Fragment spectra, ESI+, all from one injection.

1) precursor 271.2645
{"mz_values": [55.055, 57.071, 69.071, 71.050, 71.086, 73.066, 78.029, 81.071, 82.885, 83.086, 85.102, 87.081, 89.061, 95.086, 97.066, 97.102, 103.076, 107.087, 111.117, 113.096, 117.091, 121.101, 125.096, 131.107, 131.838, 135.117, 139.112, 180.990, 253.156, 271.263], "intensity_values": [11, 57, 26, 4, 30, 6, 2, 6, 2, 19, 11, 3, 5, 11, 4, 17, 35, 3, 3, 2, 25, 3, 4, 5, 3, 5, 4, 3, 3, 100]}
C17H35O2+; most likely C17H34O2 as [M+H]+. No structure assigned. Likely class: Fatty Acyls. Observed at 3640 s.
Fragment ions: 55.055 C4H7+ | 57.071 C4H9+ | 69.071 C5H9+ | 71.050 C4H7O+ | 71.086 C5H11+ | 73.066 C4H9O+ | 81.071 C6H9+ | 83.086 C6H11+ | 85.102 C6H13+ | 87.081 C5H11O+ | 95.086 C7H11+ | 97.066 C6H9O+ | 97.102 C7H13+ | 103.076 C5H11O2+ | 107.087 C8H11+ | 111.117 C8H15+ | 113.096 C7H13O+ | 117.091 C6H13O2+ | 121.101 C9H13+ | 125.096 C8H13O+ | 131.107 C7H15O2+ | 135.117 C10H15+ | 139.112 C9H15O+ | 271.263 precursor
Ranked candidates for C17H34O2 [M+H]+: Methyl hexadecanoate, CCCCCCCCCCCCCCCC(=O)OC, p=38% | not listed, p=62%

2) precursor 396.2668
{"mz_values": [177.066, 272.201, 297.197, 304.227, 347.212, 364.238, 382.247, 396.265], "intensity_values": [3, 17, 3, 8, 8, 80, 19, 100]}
No annotation. Observed at 3642 s.

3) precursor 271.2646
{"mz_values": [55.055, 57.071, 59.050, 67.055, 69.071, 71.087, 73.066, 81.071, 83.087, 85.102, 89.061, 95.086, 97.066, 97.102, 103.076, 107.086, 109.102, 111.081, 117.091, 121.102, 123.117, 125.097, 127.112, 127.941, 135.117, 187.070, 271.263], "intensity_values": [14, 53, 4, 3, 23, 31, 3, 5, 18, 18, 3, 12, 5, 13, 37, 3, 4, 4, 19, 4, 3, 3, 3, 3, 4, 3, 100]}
C17H35O2+; most likely C17H34O2 as [M+H]+. No structure assigned. Likely class: Fatty Acyls. Observed at 3648 s.
Fragment ions: 55.055 C4H7+ | 57.071 C4H9+ | 59.050 C3H7O+ | 67.055 C5H7+ | 69.071 C5H9+ | 71.087 C5H11+ | 73.066 C4H9O+ | 81.071 C6H9+ | 83.087 C6H11+ | 85.102 C6H13+ | 95.086 C7H11+ | 97.066 C6H9O+ | 97.102 C7H13+ | 103.076 C5H11O2+ | 107.086 C8H11+ | 109.102 C8H13+ | 111.081 C7H11O+ | 117.091 C6H13O2+ | 121.102 C9H13+ | 123.117 C9H15+ | 125.097 C8H13O+ | 127.112 C8H15O+ | 135.117 C10H15+ | 271.263 precursor
Ranked candidates for C17H34O2 [M+H]+: Methyl hexadecanoate, CCCCCCCCCCCCCCCC(=O)OC, p=38% | not listed, p=62%

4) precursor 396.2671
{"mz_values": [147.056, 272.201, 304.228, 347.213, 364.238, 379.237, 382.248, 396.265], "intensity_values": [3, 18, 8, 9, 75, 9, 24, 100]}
Unassigned. Observed at 3648 s.

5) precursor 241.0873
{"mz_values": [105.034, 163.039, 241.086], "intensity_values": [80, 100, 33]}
Not annotated. Observed at 3650 s.

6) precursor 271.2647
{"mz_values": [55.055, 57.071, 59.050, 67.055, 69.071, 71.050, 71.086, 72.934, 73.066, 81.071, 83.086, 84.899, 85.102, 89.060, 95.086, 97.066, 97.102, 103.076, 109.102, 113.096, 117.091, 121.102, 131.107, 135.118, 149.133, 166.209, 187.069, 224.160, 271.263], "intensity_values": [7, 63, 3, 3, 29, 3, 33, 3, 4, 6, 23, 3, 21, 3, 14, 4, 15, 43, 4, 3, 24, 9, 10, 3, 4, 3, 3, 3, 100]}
C17H35O2+; most likely C17H34O2 as [M+H]+. No structure assigned. Likely class: Fatty Acyls. Observed at 3651 s.
Fragment ions: 55.055 C4H7+ | 57.071 C4H9+ | 59.050 C3H7O+ | 67.055 C5H7+ | 69.071 C5H9+ | 71.050 C4H7O+ | 71.086 C5H11+ | 73.066 C4H9O+ | 81.071 C6H9+ | 83.086 C6H11+ | 85.102 C6H13+ | 95.086 C7H11+ | 97.066 C6H9O+ | 97.102 C7H13+ | 103.076 C5H11O2+ | 109.102 C8H13+ | 113.096 C7H13O+ | 117.091 C6H13O2+ | 121.102 C9H13+ | 131.107 C7H15O2+ | 135.118 C10H15+ | 149.133 C11H17+ | 271.263 precursor
Ranked candidates for C17H34O2 [M+H]+: Methyl hexadecanoate, CCCCCCCCCCCCCCCC(=O)OC, p=38% | not listed, p=62%

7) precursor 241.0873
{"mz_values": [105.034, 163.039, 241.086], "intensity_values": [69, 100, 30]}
Unassigned. Observed at 3651 s.

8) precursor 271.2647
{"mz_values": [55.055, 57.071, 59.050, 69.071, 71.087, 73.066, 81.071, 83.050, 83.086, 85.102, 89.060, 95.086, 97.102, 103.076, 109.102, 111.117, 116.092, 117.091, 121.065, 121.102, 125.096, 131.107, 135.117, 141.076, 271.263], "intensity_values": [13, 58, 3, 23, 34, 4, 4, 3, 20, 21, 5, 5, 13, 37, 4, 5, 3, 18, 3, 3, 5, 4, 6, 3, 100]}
C17H35O2+; most likely C17H34O2 as [M+H]+. No structure assigned. Likely class: Fatty Acyls. Observed at 3652 s.
Fragment ions: 55.055 C4H7+ | 57.071 C4H9+ | 59.050 C3H7O+ | 69.071 C5H9+ | 71.087 C5H11+ | 73.066 C4H9O+ | 81.071 C6H9+ | 83.050 C5H7O+ | 83.086 C6H11+ | 85.102 C6H13+ | 95.086 C7H11+ | 97.102 C7H13+ | 103.076 C5H11O2+ | 109.102 C8H13+ | 111.117 C8H15+ | 117.091 C6H13O2+ | 121.102 C9H13+ | 125.096 C8H13O+ | 131.107 C7H15O2+ | 135.117 C10H15+ | 271.263 precursor
Ranked candidates for C17H34O2 [M+H]+: Methyl hexadecanoate, CCCCCCCCCCCCCCCC(=O)OC, p=38% | not listed, p=62%

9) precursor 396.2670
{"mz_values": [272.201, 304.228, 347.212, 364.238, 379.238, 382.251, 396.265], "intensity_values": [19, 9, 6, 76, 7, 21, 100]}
Unassigned. Observed at 3652 s.

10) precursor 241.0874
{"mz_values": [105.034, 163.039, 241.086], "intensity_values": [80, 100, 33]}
No confident match or formula. Observed at 3654 s.

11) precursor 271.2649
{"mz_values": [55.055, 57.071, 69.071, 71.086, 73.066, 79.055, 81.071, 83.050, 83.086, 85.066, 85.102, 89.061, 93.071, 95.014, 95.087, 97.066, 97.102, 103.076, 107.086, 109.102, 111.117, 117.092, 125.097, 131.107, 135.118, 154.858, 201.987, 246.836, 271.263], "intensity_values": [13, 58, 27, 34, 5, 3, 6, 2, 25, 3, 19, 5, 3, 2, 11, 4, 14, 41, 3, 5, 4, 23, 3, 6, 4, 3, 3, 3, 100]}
C17H35O2+; most likely C17H34O2 as [M+H]+. No structure assigned. Likely class: Fatty Acyls. Observed at 3655 s.
Fragment ions: 55.055 C4H7+ | 57.071 C4H9+ | 69.071 C5H9+ | 71.086 C5H11+ | 73.066 C4H9O+ | 79.055 C6H7+ | 81.071 C6H9+ | 83.050 C5H7O+ | 83.086 C6H11+ | 85.066 C5H9O+ | 85.102 C6H13+ | 93.071 C7H9+ | 95.087 C7H11+ | 97.066 C6H9O+ | 97.102 C7H13+ | 103.076 C5H11O2+ | 107.086 C8H11+ | 109.102 C8H13+ | 111.117 C8H15+ | 117.092 C6H13O2+ | 125.097 C8H13O+ | 131.107 C7H15O2+ | 135.118 C10H15+ | 271.263 precursor
Ranked candidates for C17H34O2 [M+H]+: Methyl hexadecanoate, CCCCCCCCCCCCCCCC(=O)OC, p=38% | not listed, p=62%

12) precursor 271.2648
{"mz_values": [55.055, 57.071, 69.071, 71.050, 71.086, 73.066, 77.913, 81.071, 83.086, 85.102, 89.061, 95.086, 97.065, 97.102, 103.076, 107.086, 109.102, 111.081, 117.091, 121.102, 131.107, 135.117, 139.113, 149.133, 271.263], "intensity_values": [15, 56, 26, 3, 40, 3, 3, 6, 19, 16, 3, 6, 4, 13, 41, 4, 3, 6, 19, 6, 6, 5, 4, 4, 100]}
C17H35O2+; most likely C17H34O2 as [M+H]+. No structure assigned. Likely class: Fatty Acyls. Observed at 3658 s.
Fragment ions: 55.055 C4H7+ | 57.071 C4H9+ | 69.071 C5H9+ | 71.050 C4H7O+ | 71.086 C5H11+ | 73.066 C4H9O+ | 81.071 C6H9+ | 83.086 C6H11+ | 85.102 C6H13+ | 95.086 C7H11+ | 97.065 C6H9O+ | 97.102 C7H13+ | 103.076 C5H11O2+ | 107.086 C8H11+ | 109.102 C8H13+ | 111.081 C7H11O+ | 117.091 C6H13O2+ | 121.102 C9H13+ | 131.107 C7H15O2+ | 135.117 C10H15+ | 139.113 C9H15O+ | 149.133 C11H17+ | 271.263 precursor
Ranked candidates for C17H34O2 [M+H]+: Methyl hexadecanoate, CCCCCCCCCCCCCCCC(=O)OC, p=38% | not listed, p=62%

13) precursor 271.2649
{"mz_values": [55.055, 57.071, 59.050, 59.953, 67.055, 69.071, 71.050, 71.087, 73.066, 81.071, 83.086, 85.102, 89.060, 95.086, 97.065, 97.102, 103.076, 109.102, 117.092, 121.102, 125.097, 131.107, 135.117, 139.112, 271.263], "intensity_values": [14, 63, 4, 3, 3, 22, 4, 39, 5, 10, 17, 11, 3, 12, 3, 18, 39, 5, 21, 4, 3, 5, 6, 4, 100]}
C17H35O2+; most likely C17H34O2 as [M+H]+. No structure assigned. Likely class: Fatty Acyls. Observed at 3661 s.
Fragment ions: 55.055 C4H7+ | 57.071 C4H9+ | 59.050 C3H7O+ | 67.055 C5H7+ | 69.071 C5H9+ | 71.050 C4H7O+ | 71.087 C5H11+ | 73.066 C4H9O+ | 81.071 C6H9+ | 83.086 C6H11+ | 85.102 C6H13+ | 95.086 C7H11+ | 97.065 C6H9O+ | 97.102 C7H13+ | 103.076 C5H11O2+ | 109.102 C8H13+ | 117.092 C6H13O2+ | 121.102 C9H13+ | 125.097 C8H13O+ | 131.107 C7H15O2+ | 135.117 C10H15+ | 139.112 C9H15O+ | 271.263 precursor
Ranked candidates for C17H34O2 [M+H]+: Methyl hexadecanoate, CCCCCCCCCCCCCCCC(=O)OC, p=38% | not listed, p=62%

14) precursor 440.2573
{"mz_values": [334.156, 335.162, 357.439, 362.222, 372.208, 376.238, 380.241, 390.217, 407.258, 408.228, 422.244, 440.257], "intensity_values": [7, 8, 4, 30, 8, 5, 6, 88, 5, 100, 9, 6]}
Unassigned. Observed at 3663 s.

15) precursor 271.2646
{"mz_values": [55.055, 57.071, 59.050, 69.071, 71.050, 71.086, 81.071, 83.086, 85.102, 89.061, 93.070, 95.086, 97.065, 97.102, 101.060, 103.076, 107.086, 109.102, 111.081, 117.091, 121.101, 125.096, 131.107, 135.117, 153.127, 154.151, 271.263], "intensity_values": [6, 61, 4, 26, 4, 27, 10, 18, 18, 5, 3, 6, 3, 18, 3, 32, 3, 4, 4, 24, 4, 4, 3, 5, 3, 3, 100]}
C17H35O2+; most likely C17H34O2 as [M+H]+. No structure assigned. Likely class: Fatty Acyls. Observed at 3664 s.
Fragment ions: 55.055 C4H7+ | 57.071 C4H9+ | 59.050 C3H7O+ | 69.071 C5H9+ | 71.050 C4H7O+ | 71.086 C5H11+ | 81.071 C6H9+ | 83.086 C6H11+ | 85.102 C6H13+ | 93.070 C7H9+ | 95.086 C7H11+ | 97.065 C6H9O+ | 97.102 C7H13+ | 101.060 C5H9O2+ | 103.076 C5H11O2+ | 107.086 C8H11+ | 109.102 C8H13+ | 111.081 C7H11O+ | 117.091 C6H13O2+ | 121.101 C9H13+ | 125.096 C8H13O+ | 131.107 C7H15O2+ | 135.117 C10H15+ | 271.263 precursor
Ranked candidates for C17H34O2 [M+H]+: Methyl hexadecanoate, CCCCCCCCCCCCCCCC(=O)OC, p=38% | not listed, p=62%

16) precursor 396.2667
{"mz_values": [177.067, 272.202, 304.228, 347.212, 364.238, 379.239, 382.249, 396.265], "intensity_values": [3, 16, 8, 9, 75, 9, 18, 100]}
No annotation. Observed at 3665 s.

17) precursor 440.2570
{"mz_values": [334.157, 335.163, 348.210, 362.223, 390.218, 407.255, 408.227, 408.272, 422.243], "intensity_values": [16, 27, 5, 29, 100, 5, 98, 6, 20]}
Unassigned. Observed at 3665 s.

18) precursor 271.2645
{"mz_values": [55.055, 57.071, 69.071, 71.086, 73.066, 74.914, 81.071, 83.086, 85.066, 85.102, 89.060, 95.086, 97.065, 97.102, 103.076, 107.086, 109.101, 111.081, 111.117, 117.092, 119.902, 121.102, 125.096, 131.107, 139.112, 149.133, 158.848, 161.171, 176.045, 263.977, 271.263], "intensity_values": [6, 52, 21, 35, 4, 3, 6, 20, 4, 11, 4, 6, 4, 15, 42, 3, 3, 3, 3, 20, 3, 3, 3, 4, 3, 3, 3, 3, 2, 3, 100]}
C17H35O2+; most likely C17H34O2 as [M+H]+. No structure assigned. Likely class: Fatty Acyls. Observed at 3667 s.
Fragment ions: 55.055 C4H7+ | 57.071 C4H9+ | 69.071 C5H9+ | 71.086 C5H11+ | 73.066 C4H9O+ | 81.071 C6H9+ | 83.086 C6H11+ | 85.066 C5H9O+ | 85.102 C6H13+ | 95.086 C7H11+ | 97.065 C6H9O+ | 97.102 C7H13+ | 103.076 C5H11O2+ | 107.086 C8H11+ | 109.101 C8H13+ | 111.081 C7H11O+ | 111.117 C8H15+ | 117.092 C6H13O2+ | 121.102 C9H13+ | 125.096 C8H13O+ | 131.107 C7H15O2+ | 139.112 C9H15O+ | 149.133 C11H17+ | 271.263 precursor
Ranked candidates for C17H34O2 [M+H]+: Methyl hexadecanoate, CCCCCCCCCCCCCCCC(=O)OC, p=38% | not listed, p=62%

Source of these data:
Sample origin: Streptomyces coelicolor
Mass spectrometer: Diones UltiMate 3000
Preparation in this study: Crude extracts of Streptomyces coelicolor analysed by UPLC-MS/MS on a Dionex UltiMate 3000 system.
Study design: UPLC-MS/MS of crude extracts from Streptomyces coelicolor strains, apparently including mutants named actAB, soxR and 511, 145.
Data set: Streptomyces data August 2019
